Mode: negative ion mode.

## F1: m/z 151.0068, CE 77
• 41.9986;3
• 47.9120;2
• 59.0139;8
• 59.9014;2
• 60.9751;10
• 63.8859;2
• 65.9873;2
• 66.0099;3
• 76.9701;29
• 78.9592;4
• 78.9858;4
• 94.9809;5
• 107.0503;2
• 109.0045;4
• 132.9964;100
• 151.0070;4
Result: Ion formula C4H7O4S-; adduct and structure open. (p = 0.97). tR 10.8 min.

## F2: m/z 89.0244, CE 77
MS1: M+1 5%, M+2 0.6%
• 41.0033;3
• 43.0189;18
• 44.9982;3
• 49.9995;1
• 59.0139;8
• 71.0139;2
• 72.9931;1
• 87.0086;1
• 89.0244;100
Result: Ion formula C3H5O3-; adduct and structure open. (p = 1.00). tR 10.8 min.

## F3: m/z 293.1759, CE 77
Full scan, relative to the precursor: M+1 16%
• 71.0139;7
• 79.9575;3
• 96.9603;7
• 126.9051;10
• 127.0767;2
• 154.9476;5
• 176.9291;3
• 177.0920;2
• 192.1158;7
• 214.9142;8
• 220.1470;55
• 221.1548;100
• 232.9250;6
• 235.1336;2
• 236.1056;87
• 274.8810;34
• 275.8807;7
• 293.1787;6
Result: Level 2: 6-Gingerol | C17H26O4 | [M-H]- | CCCCCC(O)CC(=O)CCc1ccc(O)c(OC)c1 Regioisomers cannot be ruled out by MS2. tR 10.8 min.

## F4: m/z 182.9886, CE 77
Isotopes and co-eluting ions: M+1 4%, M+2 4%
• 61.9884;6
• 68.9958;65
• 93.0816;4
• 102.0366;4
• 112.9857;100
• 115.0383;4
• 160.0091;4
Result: Fragment formulas: 112.9857 C2F3O2-, 68.9958 CF3-. Ion formula C3HF6O2-; adduct and structure open. Class: Organooxygen compounds. (p = 0.99). tR 10.8 min.

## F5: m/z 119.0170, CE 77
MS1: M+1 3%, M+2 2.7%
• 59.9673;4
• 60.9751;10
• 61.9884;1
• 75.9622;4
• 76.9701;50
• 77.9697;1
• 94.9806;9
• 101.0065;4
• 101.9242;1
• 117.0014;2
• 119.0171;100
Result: Fragments: 101.0065 C4H5OS-, 76.9701 CHO2S-, 60.9751 CHOS-. Best ion formula, uncertain: C4H7O2S-. Class: Sulfonyls. (p = 0.51). tR 10.9 min.

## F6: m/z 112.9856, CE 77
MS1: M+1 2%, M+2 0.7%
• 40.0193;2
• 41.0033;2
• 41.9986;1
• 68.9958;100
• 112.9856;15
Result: Ion formula C2F3O2-; adduct and structure open. Possibly formed in the source. (p = 1.00). tR 10.9 min.

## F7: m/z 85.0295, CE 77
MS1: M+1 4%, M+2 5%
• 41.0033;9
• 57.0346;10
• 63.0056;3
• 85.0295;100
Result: Ion C4H5O2-, likely [M-H]- of C4H6O2; structure open. (p = 1.00). tR 10.9 min.
Ranked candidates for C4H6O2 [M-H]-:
  Methacrylic acid, C=C(C)C(=O)O (11%)
  CC(=O)C(C)=O (11%)
  Cyclopropane carboxylic acid, O=C(O)C1CC1 (7%)
  4-hydroxybut-3-en-2-one, CC(=O)C=CO (5%)
  Crotonic acid, CC=CC(=O)O (4%)
  not listed (62%)

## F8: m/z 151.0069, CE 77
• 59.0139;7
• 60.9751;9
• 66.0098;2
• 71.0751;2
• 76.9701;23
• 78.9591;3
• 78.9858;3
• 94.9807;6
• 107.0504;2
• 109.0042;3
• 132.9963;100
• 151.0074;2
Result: Ion formula C4H7O4S-; adduct and structure open. (p = 0.97). tR 10.9 min.

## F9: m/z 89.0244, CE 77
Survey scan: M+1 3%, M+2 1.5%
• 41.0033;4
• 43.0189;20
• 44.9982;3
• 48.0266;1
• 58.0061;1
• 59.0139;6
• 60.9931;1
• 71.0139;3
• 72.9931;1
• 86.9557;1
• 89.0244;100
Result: Main product ions: 59.0139 C2H3O2-, 43.0189 C2H3O-, 41.0033 C2HO-. Ion formula C3H5O3-; adduct and structure open. (p = 1.00). tR 10.9 min.

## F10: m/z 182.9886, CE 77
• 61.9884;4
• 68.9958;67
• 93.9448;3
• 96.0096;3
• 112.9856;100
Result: Ion formula C3HF6O2-; adduct and structure open. Class: Organooxygen compounds. (p = 0.99). tR 10.9 min.

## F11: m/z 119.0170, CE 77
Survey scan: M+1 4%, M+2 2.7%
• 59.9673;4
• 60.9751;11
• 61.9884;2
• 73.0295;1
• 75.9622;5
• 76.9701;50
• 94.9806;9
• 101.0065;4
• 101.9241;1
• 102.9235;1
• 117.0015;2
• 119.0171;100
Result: Main product ions: 101.0065 C4H5OS-, 76.9701 CHO2S-, 60.9751 CHOS-. Best ion formula, uncertain: C4H7O2S-. Class: Sulfonyls. (p = 0.51). tR 10.9 min.

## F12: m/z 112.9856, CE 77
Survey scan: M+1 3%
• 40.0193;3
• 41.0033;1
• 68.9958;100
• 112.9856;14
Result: Ion formula C2F3O2-; adduct and structure open. Possibly formed in the source. (p = 1.00). tR 10.9 min.

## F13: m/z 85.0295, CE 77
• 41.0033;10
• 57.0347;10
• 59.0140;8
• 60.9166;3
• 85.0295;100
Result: Assigned ions: 59.0140 C2H3O2-, 57.0347 C3H5O-, 41.0033 C2HO-. Ion C4H5O2-, likely [M-H]- of C4H6O2; structure open. (p = 0.98). tR 10.9 min.
Ranked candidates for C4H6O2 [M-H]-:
  Methacrylic acid, C=C(C)C(=O)O (15%)
  But-3-enoic acid, C=CCC(=O)O (8%)
  buta-1,3-diene-2,3-diol, C=C(O)C(=C)O (8%)
  Vinyl acetate, C=COC(C)=O (4%)
  not listed (65%)

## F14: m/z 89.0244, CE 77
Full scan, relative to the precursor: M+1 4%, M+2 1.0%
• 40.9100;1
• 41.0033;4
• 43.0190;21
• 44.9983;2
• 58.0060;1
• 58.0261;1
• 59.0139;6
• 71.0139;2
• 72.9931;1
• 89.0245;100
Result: Ion formula C3H5O3-; adduct and structure open. (p = 1.00). tR 11.0 min.

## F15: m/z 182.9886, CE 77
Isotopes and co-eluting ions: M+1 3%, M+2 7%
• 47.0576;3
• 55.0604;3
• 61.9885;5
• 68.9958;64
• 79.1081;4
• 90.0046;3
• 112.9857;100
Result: Ion formula C3HF6O2-; adduct and structure open. Class: Organooxygen compounds. (p = 0.99). tR 11.0 min.

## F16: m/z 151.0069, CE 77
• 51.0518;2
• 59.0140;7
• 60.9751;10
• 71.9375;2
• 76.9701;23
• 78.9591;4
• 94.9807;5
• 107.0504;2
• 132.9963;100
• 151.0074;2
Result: Ion formula C4H7O4S-; adduct and structure open. (p = 0.97). tR 11.0 min.

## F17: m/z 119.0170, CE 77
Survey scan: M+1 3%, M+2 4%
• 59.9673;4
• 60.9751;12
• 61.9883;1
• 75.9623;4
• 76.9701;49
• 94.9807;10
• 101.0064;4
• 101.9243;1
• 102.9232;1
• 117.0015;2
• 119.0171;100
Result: Fragment formulas: 101.0064 C4H5OS-, 76.9701 CHO2S-, 60.9751 CHOS-. Best ion formula, uncertain: C4H7O2S-. Class: Sulfonyls. (p = 0.51). tR 11.0 min.

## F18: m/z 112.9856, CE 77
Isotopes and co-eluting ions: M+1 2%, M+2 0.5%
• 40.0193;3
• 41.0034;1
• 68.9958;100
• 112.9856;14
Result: Ion formula C2F3O2-; adduct and structure open. Possibly formed in the source. (p = 1.00). tR 11.0 min.

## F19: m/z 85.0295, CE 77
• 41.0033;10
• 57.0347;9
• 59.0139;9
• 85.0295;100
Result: Main product ions: 59.0139 C2H3O2-, 41.0033 C2HO-. Ion C4H5O2-, likely [M-H]- of C4H6O2; structure open. (p = 0.98). tR 11.0 min.
Ranked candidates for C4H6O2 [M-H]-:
  Methacrylic acid, C=C(C)C(=O)O (29%)
  But-3-enoic acid, C=CCC(=O)O (8%)
  buta-1,3-diene-2,3-diol, C=C(O)C(=C)O (8%)
  Vinyl acetate, C=COC(C)=O (4%)
  not listed (51%)

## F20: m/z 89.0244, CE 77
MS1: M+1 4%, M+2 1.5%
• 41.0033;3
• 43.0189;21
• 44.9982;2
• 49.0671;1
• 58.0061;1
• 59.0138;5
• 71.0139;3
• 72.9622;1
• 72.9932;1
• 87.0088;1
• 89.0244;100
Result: Assigned ions: 71.0139 C3H3O2-, 44.9982 CHO2-, 43.0189 C2H3O-, 41.0033 C2HO-. [M-H]-, C3H6O3, CC(O)C(=O)O, Lactic acid [level 2] No standard was run, so an isomer is possible. tR 11.1 min.

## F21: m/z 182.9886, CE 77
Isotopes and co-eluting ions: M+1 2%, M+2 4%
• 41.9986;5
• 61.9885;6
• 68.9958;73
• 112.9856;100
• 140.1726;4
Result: Peaks explained: 112.9856 C2F3O2-, 68.9958 CF3-. Ion formula C3HF6O2-; adduct and structure open. Class: Organooxygen compounds. (p = 0.99). tR 11.1 min.

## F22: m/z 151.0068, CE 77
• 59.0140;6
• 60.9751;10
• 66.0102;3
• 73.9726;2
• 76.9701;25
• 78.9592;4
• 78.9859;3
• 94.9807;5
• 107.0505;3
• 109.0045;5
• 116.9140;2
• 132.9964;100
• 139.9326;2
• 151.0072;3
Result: Assigned ions: 132.9964 C4H5O3S-, 94.9807 CH3O3S-, 76.9701 CHO2S-, 60.9751 CHOS-, 59.0140 C2H3O2-. Ion formula C4H7O4S-; adduct and structure open. (p = 0.97). tR 11.1 min.

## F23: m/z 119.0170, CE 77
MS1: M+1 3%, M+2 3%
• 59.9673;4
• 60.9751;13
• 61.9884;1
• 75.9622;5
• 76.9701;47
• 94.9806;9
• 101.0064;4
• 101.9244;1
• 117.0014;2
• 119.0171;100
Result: Fragment formulas: 76.9701 CHO2S-, 60.9751 CHOS-. Best ion formula, uncertain: C4H7O2S-. Class: Sulfonyls. (p = 0.51). tR 11.1 min.

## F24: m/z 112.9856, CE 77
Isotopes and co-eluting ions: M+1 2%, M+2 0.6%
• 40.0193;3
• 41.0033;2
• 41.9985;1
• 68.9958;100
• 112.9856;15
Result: Ion formula C2F3O2-; adduct and structure open. Possibly formed in the source. (p = 1.00). tR 11.1 min.

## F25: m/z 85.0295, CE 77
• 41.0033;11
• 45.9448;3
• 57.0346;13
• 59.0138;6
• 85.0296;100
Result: Assigned ions: 59.0138 C2H3O2-, 57.0346 C3H5O-, 41.0033 C2HO-. Ion C4H5O2-, likely [M-H]- of C4H6O2; structure open. (p = 0.98). tR 11.1 min.
Ranked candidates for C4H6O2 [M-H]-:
  Methacrylic acid, C=C(C)C(=O)O (15%)
  But-3-enoic acid, C=CCC(=O)O (8%)
  buta-1,3-diene-2,3-diol, C=C(O)C(=C)O (8%)
  Vinyl acetate, C=COC(C)=O (4%)
  not listed (65%)

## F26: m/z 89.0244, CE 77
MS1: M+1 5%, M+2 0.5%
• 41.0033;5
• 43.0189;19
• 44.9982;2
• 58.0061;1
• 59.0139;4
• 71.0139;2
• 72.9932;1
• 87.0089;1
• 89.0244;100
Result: Peaks explained: 71.0139 C3H3O2-, 59.0139 C2H3O2-, 43.0189 C2H3O-, 41.0033 C2HO-. Ion formula C3H5O3-; adduct and structure open. (p = 1.00). tR 11.2 min.

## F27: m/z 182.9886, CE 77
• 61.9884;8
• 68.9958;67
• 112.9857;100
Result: Ion formula C3HF6O2-; adduct and structure open. Class: Organooxygen compounds. (p = 0.99). tR 11.2 min.

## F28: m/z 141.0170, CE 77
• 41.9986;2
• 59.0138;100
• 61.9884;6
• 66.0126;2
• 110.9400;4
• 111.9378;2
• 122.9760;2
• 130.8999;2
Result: Ion formula C4H6NaO4-; adduct and structure open. This ion alone may not settle the call. (p = 0.91). tR 11.2 min.

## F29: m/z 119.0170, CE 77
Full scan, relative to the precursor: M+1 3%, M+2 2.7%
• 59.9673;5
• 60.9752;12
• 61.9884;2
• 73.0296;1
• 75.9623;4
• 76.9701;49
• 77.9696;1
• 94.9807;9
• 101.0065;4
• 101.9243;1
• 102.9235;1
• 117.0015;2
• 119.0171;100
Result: Best ion formula, uncertain: C4H7O2S-. Class: Sulfonyls. (p = 0.51). tR 11.2 min.

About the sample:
Organism: Mus musculus
Mass spectrometer: Thermo orbitrap exploris 240
Study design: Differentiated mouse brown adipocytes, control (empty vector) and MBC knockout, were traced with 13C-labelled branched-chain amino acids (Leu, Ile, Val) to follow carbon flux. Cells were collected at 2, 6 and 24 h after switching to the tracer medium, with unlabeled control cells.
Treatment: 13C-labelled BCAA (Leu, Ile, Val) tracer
Material: differentiated brown adipocytes
Time: 24 h
Genotype: MBC knockout
This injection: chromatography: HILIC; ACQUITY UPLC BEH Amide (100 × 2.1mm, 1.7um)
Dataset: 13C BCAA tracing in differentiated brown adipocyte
